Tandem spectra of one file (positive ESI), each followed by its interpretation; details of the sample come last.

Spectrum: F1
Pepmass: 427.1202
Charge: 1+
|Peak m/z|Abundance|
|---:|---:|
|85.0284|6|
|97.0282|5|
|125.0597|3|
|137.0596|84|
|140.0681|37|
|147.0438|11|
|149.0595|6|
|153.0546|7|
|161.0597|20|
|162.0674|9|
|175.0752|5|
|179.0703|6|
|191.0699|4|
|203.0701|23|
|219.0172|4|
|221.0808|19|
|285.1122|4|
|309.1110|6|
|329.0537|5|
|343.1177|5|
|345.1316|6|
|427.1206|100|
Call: Not annotated. It comes off at 66 s.

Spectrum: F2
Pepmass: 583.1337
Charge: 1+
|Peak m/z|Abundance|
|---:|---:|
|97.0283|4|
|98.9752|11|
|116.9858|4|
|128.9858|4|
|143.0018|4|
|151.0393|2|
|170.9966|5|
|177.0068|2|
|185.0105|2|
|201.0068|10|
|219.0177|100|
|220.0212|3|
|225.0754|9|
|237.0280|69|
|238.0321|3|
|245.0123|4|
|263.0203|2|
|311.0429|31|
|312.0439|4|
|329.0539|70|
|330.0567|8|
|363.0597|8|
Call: No annotation. It comes off at 70 s.

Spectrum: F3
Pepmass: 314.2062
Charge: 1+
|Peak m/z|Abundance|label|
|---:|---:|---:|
|70.0654|6|C4H8N+|
|71.0496|3||
|72.0811|17|C4H10N+|
|84.0809|5|C5H10N+|
|85.0283|7|C4H5O2+|
|86.0965|9|C5H12N+|
|95.0605|8|C5H7N2+|
|105.0335|12|C7H5O+|
|107.0490|4|C7H7O+|
|110.0712|43|C5H8N3+|
|112.0867|6|C5H10N3+|
|116.0706|14|C5H10NO2+|
|149.0597|99|C9H9O2+|
|151.0390|29|C8H7O3+|
|152.0424|4||
|156.0766|16|C6H10N3O2+|
|171.1490|8|C9H19N2O+|
|209.0275|3||
|268.2018|26|C14H26N3O2+ (loss of CH2O2)|
|269.2054|4||
|297.0545|6||
|314.2067|100|precursor|
Call: Likely formula C15H27N3O4 ([M+H]+, ion C15H28N3O4+). (p = 0.95). It comes off at 68 s.
Ranked candidates for C15H27N3O4 [M+H]+: Val-Val-Pro, CC(C)C(N)C(=O)NC(C(=O)N1CCCC1C(=O)O)C(C)C: 0.28; none of these: 0.72

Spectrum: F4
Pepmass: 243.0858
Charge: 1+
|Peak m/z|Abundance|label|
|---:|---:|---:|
|61.0289|9|C2H5O2+|
|86.0965|11||
|107.0490|21|C7H7O+|
|109.0649|8|C7H9O+|
|123.0440|13|C7H7O2+|
|133.0284|9|C8H5O2+|
|136.0616|14||
|137.0594|16|C8H9O2+|
|140.0467|56|C7H8O3+•|
|147.0438|8|C9H7O2+ (loss of C2H8O4)|
|155.0702|100|C8H11O3+ (loss of C3H4O3)|
|156.0740|10||
|165.0547|22|C9H9O3+ (loss of C2H6O3)|
|179.0700|15|C10H11O3+ (loss of CH2O2 + H2O)|
|180.0419|9||
|181.0494|58|C9H9O4+ (loss of C2H6O2)|
|193.0493|25|C10H9O4+ (loss of CH6O2)|
|195.0650|11|C10H11O4+ (loss of CH4O2)|
|197.0807|13|C10H13O4+ (loss of CH2O2)|
|207.0654|22|C11H11O4+ (loss of 2 H2O)|
|225.0757|21|C11H13O5+ (loss of H2O)|
|243.0853|11|precursor|
Call: C11H15O6+ fits the precursor and fragments; [M+H]+ of C11H14O6. Structure not assigned. It comes off at 71 s.

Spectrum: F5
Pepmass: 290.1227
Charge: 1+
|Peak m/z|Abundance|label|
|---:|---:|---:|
|55.0184|2||
|61.0289|8|C2H5O2+|
|69.0338|9|C4H5O+|
|70.0654|3||
|72.0812|5||
|73.0286|4|C3H5O2+|
|81.0336|4|C5H5O+|
|85.0285|100|C4H5O2+|
|86.0318|3||
|86.0965|4||
|87.0441|4|C4H7O2+|
|91.0388|12|C3H7O3+|
|97.0284|22|C5H5O2+|
|99.0440|6|C5H7O2+|
|109.0285|7|C6H5O2+|
|111.0440|13|C6H7O2+|
|127.0389|35|C6H7O3+|
|145.0495|61|C6H9O4+|
|146.0530|4||
|163.0604|7|C6H11O5+|
|177.0543|4||
|180.0863|7|C6H14NO5+|
Call: Ion formula C12H20NO7+; adduct and structure open. (p = 1.00). It comes off at 68 s.

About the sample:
Source: Mus musculus
Mass spectrometer: Q Exactive
Study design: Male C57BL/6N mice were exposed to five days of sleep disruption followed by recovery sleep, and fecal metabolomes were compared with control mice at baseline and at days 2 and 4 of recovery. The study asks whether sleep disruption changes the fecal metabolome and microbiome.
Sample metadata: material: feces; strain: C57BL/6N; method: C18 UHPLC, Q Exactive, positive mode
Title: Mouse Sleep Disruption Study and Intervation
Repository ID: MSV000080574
